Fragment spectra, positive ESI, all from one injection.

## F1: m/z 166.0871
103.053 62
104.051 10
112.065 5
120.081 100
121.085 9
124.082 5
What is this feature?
Peaks explained: 120.081 C8H10N+, 103.053 C8H7+. Best structure, with high confidence: Phenylalanine, NC(Cc1ccccc1)C(=O)O (C9H11NO2, [M+H]+). Likely class: Carboxylic acids and derivatives. RT = 0.5 min.
Ranked candidates for C9H11NO2 [M+H]+: Phenylalanine, NC(Cc1ccccc1)C(=O)O (0.93) | none of these (0.07)

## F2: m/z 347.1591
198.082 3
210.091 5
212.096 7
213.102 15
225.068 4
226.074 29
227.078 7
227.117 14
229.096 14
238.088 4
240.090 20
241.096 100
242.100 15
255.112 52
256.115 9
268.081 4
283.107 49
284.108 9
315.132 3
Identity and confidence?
Assigned ions: 283.107 C16H15N2O3+, 255.112 C15H15N2O2+, 241.096 C14H13N2O2+. Likely formula C18H22N2O5 ([M+H]+, ion C18H23N2O5+). RT = 4.2 min

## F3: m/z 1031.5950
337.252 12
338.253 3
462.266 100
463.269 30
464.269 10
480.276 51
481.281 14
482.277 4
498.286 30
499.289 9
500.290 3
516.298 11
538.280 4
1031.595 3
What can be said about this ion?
Ion formula C52H91N2O14S2+; adduct and structure open. Likely class: Steroids and steroid derivatives. RT = 4.3 min.
Ranked candidates for C26H45NO7S [2M+H]+: Taurocholic acid, CC(CCC(=O)NCCS(=O)(=O)O)C1CCC2C3C(O)CC4CC(O)CCC4(C)C3CC(O)C12C (0.30) | CC1CC(O)CC2CC(O)C3C(CC(O)C4(C)C(C(C)CCC(=O)NCCS(=O)(=O)O)CCC34)C12 (0.03) | none of these (0.67)

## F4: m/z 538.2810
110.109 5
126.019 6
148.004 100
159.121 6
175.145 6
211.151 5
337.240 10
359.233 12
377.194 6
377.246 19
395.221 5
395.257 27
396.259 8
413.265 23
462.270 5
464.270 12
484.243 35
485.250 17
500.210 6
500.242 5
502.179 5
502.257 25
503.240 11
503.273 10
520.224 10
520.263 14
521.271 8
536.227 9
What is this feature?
Main product ions: 485.250 C23H42NaO7S+, 464.270 C22H42NO7S+, 462.270 C26H40NO4S+, 413.265 C24H38NaO4+, 126.019 C5H4NO3+. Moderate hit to Taurocholic acid, CC(CCC(O)=NCCS(=O)(=O)O)C1CCC2C3C(O)CC4CC(O)CCC4(C)C3CC(O)C12C; C26H45NO7S as [M+Na]+. The formula is firmer than the structure. The spectrum does not separate it from CC(CCC(=O)NCCS(=O)(=O)O)C1C(O)CC2C3C(O)CC4CC(O)CCC4(C)C3CCC21C. (Lipids and lipid-like molecules > Steroids and steroid derivatives). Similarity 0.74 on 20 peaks. RT = 4.4 min

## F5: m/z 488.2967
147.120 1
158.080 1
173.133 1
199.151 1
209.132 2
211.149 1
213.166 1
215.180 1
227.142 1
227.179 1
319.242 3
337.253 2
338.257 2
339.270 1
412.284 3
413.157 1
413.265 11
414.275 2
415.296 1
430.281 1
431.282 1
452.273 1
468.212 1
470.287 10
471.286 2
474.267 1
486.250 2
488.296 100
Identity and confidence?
Main product ions: 470.287 C26H41NNaO5+, 337.253 C24H33O+, 319.242 C24H31+, 209.132 C16H17+. Ion formula C26H43NNaO6+; adduct and structure open. Likely class: Steroids and steroid derivatives. RT = 4.6 min

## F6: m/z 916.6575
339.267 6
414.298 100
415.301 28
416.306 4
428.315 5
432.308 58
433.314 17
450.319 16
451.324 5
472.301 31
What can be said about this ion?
Ion formula C52H90N3O10+; adduct and structure open. This ion alone may not settle the call. RT = 5.0 min

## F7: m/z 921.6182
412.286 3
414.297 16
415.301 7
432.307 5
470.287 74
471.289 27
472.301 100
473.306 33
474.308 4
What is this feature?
Ion formula C52H86N2NaO10+; adduct and structure open. Likely class: Steroids and steroid derivatives. RT = 5.1 min

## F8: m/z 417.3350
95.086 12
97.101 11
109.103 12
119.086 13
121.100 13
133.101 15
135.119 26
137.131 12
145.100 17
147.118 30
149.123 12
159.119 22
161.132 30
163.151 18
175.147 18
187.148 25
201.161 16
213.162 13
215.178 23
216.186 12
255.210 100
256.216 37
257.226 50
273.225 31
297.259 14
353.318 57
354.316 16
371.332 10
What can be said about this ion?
Peaks explained: 353.318 C26H41+, 255.210 C19H27+. Ion formula C27H45O3+; adduct and structure open. Likely class: Steroids and steroid derivatives. RT = 5.3 min.
Ranked candidates for C27H44O3 [M+H]+: CC(C=O)CCC1OC2CC3C4CCC5CC(O)CCC5(C)C4CCC3(C)C2C1C (0.06) | CC(C)CC=CC(C(=O)O)C1CCC2C3CCC4CC(O)CCC4(C)C3CCC12C (in silico) (0.04) | none of these (0.90)

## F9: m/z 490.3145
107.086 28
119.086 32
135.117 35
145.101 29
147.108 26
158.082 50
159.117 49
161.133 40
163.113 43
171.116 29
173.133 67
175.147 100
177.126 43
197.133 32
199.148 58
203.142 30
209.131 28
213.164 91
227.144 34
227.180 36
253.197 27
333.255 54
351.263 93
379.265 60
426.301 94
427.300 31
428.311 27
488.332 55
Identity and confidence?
Fragment formulas: 426.301 C27H40NO3+, 213.164 C16H21+, 175.147 C13H19+. Ion formula C28H44NO6+; adduct and structure open. RT = 5.3 min

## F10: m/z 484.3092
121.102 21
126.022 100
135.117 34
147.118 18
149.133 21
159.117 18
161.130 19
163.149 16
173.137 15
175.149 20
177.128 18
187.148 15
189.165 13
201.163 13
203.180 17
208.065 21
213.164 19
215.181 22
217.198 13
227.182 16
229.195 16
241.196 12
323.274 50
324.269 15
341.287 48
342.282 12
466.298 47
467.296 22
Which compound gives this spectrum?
Losses: H2O (water) to 466.298. [M+H]+, C26H45NO5S, C12CCC3(C)C(C(C)CCC(=O)NCCS(=O)(=O)O)CCC3C1CCC1CC(O)CCC12C, Taurolithocholic acid [level 2] Ambiguous: CC(CCC(=O)NCCS(=O)(=O)O)C1CCC2C3CCC4CCCCC4(C)C3CC(O)C12C fits too. Compound class: Steroids and steroid derivatives. RT = 5.4 min

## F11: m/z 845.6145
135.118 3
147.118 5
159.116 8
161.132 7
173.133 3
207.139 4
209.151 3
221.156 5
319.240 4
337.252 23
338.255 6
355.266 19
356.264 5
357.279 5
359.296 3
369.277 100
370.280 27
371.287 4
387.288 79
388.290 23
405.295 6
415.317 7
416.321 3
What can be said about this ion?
Fragments: 387.288 C25H39O3+, 369.277 C25H37O2+. Ion formula C50H85O10+; adduct and structure open. Likely class: Steroids and steroid derivatives. RT = 5.6 min.
Ranked candidates for C25H42O5 [2M+H]+: Cholic Acid, Methyl Ester, COC(=O)CCC(C)C1CCC2C3C(O)CC4CC(O)CCC4(C)C3CC(O)C12C (0.30) | COC(=O)CCC(C)C1CC(O)C2C3C(O)CC4CC(O)CCC4(C)C3CCC12C (0.04) | COC(=O)CCC(C)C1CCC2C3CCC4(O)CC(O)CCC4(C)C3CC(O)C12C (0.03) | none of these (0.63)

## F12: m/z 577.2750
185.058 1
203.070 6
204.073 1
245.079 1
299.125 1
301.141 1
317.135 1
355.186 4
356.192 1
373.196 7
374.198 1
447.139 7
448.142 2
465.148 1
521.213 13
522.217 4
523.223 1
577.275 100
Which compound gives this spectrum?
Likely formula C32H42O8 ([M+Na]+, ion C32H42NaO8+). RT = 7.7 min

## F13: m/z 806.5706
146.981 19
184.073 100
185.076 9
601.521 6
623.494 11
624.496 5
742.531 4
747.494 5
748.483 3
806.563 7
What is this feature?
Likely formula C46H80NO8P ([M+H]+, ion C46H81NO8P+). Likely class: Glycerophospholipids. RT = 8.4 min

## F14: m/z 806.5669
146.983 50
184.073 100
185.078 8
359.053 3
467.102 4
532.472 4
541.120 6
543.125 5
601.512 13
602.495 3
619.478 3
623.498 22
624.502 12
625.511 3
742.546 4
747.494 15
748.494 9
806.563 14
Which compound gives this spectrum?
Assigned ions: 747.494 C43H72O8P+, 184.073 C5H15NO4P+, 146.983 C4H4O4P+. Likely formula C46H80NO8P ([M+H]+, ion C46H81NO8P+). Likely class: Glycerophospholipids. RT = 9.0 min

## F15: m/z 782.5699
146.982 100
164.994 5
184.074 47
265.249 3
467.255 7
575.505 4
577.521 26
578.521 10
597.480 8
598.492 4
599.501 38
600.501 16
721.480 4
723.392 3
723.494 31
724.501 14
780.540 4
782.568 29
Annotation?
Fragment formulas: 723.494 C39H73NaO8P+, 467.255 C23H41NaO6P+, 146.982 C2H5NaO4P+. Ion formula C42H82NNaO8P+; adduct and structure open. Likely class: Glycerophospholipids. RT = 9.3 min

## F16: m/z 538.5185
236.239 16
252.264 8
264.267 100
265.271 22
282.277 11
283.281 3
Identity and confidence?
Main product ions: 282.277 C18H36NO+, 264.267 C18H34N+, 236.239 C16H30N+. [M+H]+ of Cer 18:1;O2/16:0, C34H67NO3 (rule-based lipid annotation). RT = 9.5 min

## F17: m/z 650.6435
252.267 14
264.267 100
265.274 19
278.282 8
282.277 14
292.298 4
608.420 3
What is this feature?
Fragments: 282.277 C18H36NO+, 278.282 C19H36N+, 264.267 C18H34N+, 252.267 C17H34N+. Level 3: Cer 18:1;O2/24:0 | C42H83NO3 | [M+H]+. Double-bond positions are not determined. RT = 9.5 min

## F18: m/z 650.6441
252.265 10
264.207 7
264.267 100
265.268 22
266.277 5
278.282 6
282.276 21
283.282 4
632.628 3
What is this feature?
Peaks explained: 278.282 C19H36N+, 264.267 C18H34N+. ceramide; Cer 18:1;O2/24:0; C42H83NO3; [M+H]+. Double-bond positions are not determined. RT = 9.5 min

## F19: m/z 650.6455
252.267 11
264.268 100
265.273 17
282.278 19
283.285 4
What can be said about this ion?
Fragment formulas: 282.278 C18H36NO+, 264.268 C18H34N+. Level 3: Cer 18:1;O2/24:0 | C42H83NO3 | [M+H]+. RT = 9.6 min

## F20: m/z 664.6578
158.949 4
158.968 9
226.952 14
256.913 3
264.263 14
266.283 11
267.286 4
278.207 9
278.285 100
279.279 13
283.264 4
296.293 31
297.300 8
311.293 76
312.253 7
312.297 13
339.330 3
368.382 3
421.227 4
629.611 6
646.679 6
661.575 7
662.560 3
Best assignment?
Main product ions: 311.293 C20H39O2+, 296.293 C19H38NO+, 278.285 C19H36N+, 266.283 C18H36N+. Lipid Cer 43:1;O2 (C43H85NO3, [M+H]+); chains and positions are not fixed. RT = 10.4 min

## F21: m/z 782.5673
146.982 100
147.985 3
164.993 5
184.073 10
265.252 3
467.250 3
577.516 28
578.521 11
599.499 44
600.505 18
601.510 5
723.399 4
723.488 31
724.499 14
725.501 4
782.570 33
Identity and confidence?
Main product ions: 723.488 C39H73NaO8P+, 146.982 C2H5NaO4P+. Ion formula C42H82NNaO8P+; adduct and structure open. Likely class: Glycerophospholipids. RT = 10.4 min

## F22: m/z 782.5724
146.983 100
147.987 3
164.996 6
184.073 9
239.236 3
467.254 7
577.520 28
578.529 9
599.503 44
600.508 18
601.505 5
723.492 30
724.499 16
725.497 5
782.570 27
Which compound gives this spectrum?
Fragments: 723.492 C39H73NaO8P+, 467.254 C23H41NaO6P+. Ion formula C42H82NNaO8P+; adduct and structure open. Likely class: Glycerophospholipids. RT = 10.9 min

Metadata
Source given for the study: animalia
Mass spectrometer: maXis
Preparation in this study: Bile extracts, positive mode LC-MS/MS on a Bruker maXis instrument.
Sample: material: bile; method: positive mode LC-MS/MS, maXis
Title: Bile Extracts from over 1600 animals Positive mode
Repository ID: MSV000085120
